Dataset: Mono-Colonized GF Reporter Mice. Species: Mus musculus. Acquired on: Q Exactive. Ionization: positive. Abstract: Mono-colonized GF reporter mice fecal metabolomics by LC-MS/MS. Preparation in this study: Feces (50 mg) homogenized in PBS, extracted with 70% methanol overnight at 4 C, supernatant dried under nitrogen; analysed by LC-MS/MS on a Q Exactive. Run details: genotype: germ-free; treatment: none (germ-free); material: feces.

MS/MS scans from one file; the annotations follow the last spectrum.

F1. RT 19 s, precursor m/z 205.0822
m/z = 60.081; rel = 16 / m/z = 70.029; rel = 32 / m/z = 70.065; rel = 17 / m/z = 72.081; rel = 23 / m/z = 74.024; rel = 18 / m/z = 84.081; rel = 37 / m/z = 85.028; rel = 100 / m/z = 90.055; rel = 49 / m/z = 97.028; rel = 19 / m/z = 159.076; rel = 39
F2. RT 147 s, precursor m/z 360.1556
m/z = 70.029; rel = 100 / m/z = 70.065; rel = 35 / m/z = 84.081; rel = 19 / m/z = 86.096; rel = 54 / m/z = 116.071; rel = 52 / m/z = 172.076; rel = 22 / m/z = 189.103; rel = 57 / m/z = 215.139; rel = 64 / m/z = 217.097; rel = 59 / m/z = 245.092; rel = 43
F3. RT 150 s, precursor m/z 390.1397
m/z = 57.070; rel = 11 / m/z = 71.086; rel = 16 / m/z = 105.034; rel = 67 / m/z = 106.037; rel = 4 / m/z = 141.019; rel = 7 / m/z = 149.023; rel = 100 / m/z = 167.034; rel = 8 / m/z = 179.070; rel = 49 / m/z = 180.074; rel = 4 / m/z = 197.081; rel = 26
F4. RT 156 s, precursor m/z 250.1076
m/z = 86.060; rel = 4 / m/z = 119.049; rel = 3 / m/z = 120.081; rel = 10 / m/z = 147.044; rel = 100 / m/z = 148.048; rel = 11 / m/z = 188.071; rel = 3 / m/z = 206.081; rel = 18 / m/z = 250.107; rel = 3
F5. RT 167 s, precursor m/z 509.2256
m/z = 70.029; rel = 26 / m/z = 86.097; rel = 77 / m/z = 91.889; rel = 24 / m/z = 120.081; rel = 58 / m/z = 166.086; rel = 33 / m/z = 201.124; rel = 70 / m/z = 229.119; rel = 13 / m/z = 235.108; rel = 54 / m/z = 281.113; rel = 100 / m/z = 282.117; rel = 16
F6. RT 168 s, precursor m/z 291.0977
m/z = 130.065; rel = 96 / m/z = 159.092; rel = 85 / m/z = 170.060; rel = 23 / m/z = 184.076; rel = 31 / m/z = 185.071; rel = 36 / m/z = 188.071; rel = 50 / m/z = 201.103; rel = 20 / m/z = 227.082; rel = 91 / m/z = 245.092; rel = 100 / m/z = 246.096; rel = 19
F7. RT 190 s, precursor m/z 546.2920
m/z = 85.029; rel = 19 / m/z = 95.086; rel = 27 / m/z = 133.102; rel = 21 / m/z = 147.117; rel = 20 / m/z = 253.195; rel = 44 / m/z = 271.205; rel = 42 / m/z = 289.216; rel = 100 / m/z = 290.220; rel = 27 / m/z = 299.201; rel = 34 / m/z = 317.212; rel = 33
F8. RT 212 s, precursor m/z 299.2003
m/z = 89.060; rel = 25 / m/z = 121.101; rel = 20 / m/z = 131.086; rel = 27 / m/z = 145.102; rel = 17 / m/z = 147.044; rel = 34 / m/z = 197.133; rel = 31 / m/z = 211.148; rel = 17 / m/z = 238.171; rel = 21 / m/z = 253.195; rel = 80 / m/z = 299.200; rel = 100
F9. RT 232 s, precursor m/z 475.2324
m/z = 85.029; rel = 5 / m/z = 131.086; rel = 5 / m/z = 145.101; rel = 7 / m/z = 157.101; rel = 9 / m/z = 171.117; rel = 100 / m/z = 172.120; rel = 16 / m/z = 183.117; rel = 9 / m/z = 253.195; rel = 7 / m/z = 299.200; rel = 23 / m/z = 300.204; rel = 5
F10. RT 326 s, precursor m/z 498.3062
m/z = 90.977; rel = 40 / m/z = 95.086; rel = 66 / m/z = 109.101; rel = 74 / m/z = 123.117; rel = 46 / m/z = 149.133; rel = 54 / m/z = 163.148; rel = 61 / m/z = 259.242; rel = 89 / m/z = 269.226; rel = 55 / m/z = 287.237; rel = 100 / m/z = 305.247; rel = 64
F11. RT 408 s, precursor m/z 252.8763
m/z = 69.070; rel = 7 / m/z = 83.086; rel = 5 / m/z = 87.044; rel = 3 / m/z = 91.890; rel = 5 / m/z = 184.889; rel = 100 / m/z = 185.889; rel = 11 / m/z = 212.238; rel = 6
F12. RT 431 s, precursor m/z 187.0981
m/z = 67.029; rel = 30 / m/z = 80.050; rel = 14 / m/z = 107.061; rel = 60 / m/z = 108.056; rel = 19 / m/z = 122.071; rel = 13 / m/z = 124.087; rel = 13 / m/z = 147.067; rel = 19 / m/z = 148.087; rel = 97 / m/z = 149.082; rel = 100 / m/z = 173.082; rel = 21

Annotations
F1 (205.0822): C7H13N2O5+; most likely C7H12N2O5 as [M+H]+. No structure assigned.
Chance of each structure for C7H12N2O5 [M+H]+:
  aspartylalanine, CC(NC(=O)C(N)CC(=O)O)C(=O)O, p=16%
  beta-aspartyl-alanine, CC(NC(=O)CC(N)C(=O)O)C(=O)O, p=14%
  something else, p=70%
Annotated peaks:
  m/z 159.076 C6H11N2O3+ (loss of CH2O2)
  m/z 97.028 C5H5O2+
  m/z 90.055 C3H8NO2+
  m/z 85.028 C4H5O2+
  m/z 84.081 C5H10N+
  m/z 74.024 C2H4NO2+
  m/z 72.081 C4H10N+
  m/z 70.065 C4H8N+
  m/z 70.029 C3H4NO+
  m/z 60.081 C3H10N+
F2 (360.1556): The ion is C18H22N3O5+. This ion alone may not settle the call.
Annotated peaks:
  m/z 245.092 C13H13N2O3+
  m/z 217.097 C12H13N2O2+
  m/z 189.103 C11H13N2O+
  m/z 172.076 C11H10NO+
  m/z 116.071 C5H10NO2+
  m/z 86.096 C5H12N+
  m/z 84.081 C5H10N+
  m/z 70.065 C4H8N+
  m/z 70.029 C3H4NO+
F3 (390.1397): C16H24NO10+; most likely C16H20O10 as [M+NH4]+. No structure assigned. Class: Organooxygen compounds.
Chance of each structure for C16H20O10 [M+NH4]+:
  O=C(OCC(O)COC1OC(C(=O)O)C(O)C(O)C1O)c1ccccc1, p=18%
  O=C(OCC(CO)OC1OC(C(=O)O)C(O)C(O)C1O)c1ccccc1 (in silico), p=12%
  something else, p=70%
Annotated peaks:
  m/z 197.081 C10H13O4+
  m/z 179.070 C10H11O3+
  m/z 167.034 C8H7O4+
  m/z 149.023 C8H5O3+
  m/z 141.019 C6H5O4+
  m/z 105.034 C7H5O+
  m/z 71.086 C5H11+
  m/z 57.070 C4H9+
F4 (250.1076): C13H16NO4+; most likely C13H15NO4 as [M+H]+. No structure assigned.
Chance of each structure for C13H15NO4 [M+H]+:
  4-[[(E)-3-(4-hydroxyphenyl)prop-2-enoyl]amino]butanoic acid, O=C(O)CCCNC(=O)C=Cc1ccc(O)cc1 (in silico), p=15%
  something else, p=85%
Annotated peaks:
  m/z 250.107 precursor
  m/z 206.081 C11H12NO3+ (loss of C2H4O)
  m/z 147.044 C9H7O2+
  m/z 120.081 C8H10N+
F5 (509.2256): C23H33N4O9+; most likely C23H32N4O9 as [M+H]+. No structure assigned. Class: Polypeptides.
Annotated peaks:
  m/z 281.113 C13H17N2O5+
  m/z 235.108 C12H15N2O3+
  m/z 229.119 C10H17N2O4+
  m/z 201.124 C9H17N2O3+
  m/z 166.086 C9H12NO2+
  m/z 120.081 C8H10N+
  m/z 86.097 C5H12N+
  m/z 70.029 C3H4NO+
F6 (291.0977): Formula only (level 4): C14H14N2O5, [M+H]+.
Annotated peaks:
  m/z 245.092 C13H13N2O3+ (loss of CH2O2)
  m/z 227.082 C13H11N2O2+ (loss of CH2O2 + H2O)
  m/z 201.103 C12H13N2O+ (loss of C2H2O4)
  m/z 188.071 C11H10NO2+
  m/z 185.071 C11H9N2O+
  m/z 184.076 C12H10NO+
  m/z 170.060 C11H8NO+
  m/z 159.092 C10H11N2+
  m/z 130.065 C9H8N+
F7 (546.2920): C26H44NO11+; most likely C26H40O11 as [M+NH4]+. No structure assigned.
Annotated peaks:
  m/z 317.212 C20H29O3+
  m/z 299.201 C20H27O2+
  m/z 289.216 C19H29O2+
  m/z 271.205 C19H27O+
  m/z 253.195 C19H25+
  m/z 147.117 C11H15+
  m/z 133.102 C10H13+
  m/z 95.086 C7H11+
  m/z 85.029 C4H5O2+
F8 (299.2003): The ion is C20H27O2+.
Annotated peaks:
  m/z 299.200 precursor
  m/z 253.195 C19H25+ (loss of CH2O2)
  m/z 238.171 C18H22+•
  m/z 211.148 C16H19+ (loss of C4H8O2)
  m/z 197.133 C15H17+
  m/z 147.044 C9H7O2+
  m/z 145.102 C11H13+
  m/z 131.086 C10H11+
  m/z 121.101 C9H13+
F9 (475.2324): C26H35O8+; most likely C26H34O8 as [M+H]+. No structure assigned.
Annotated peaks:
  m/z 299.200 C20H27O2+
  m/z 253.195 C19H25+
  m/z 183.117 C14H15+
  m/z 171.117 C13H15+
  m/z 157.101 C12H13+
  m/z 145.101 C11H13+
  m/z 131.086 C10H11+
  m/z 85.029 C4H5O2+
F10 (498.3062): C26H44NO8+; most likely C26H40O8 as [M+NH4]+. No structure assigned.
Annotated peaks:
  m/z 305.247 C20H33O2+
  m/z 287.237 C20H31O+
  m/z 269.226 C20H29+
  m/z 259.242 C19H31+
  m/z 163.148 C12H19+
  m/z 149.133 C11H17+
  m/z 123.117 C9H15+
  m/z 109.101 C8H13+
  m/z 95.086 C7H11+
F11 (252.8763): Unknown.
F12 (187.0981): Best ion formula, uncertain: C10H11N4+.
Annotated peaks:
  m/z 173.082 C9H9N4+ (loss of CH2)
  m/z 149.082 C7H9N4+ (loss of C3H2)
  m/z 148.087 C8H10N3+ (loss of C2HN)
  m/z 147.067 C7H7N4+ (loss of C3H4)
  m/z 122.071 C6H8N3+ (loss of C4H3N)
  m/z 108.056 C5H6N3+ (loss of C5H5N)
  m/z 107.061 C6H7N2+ (loss of C4H4N2)
  m/z 80.050 C5H6N+
  m/z 67.029 C3H3N2+
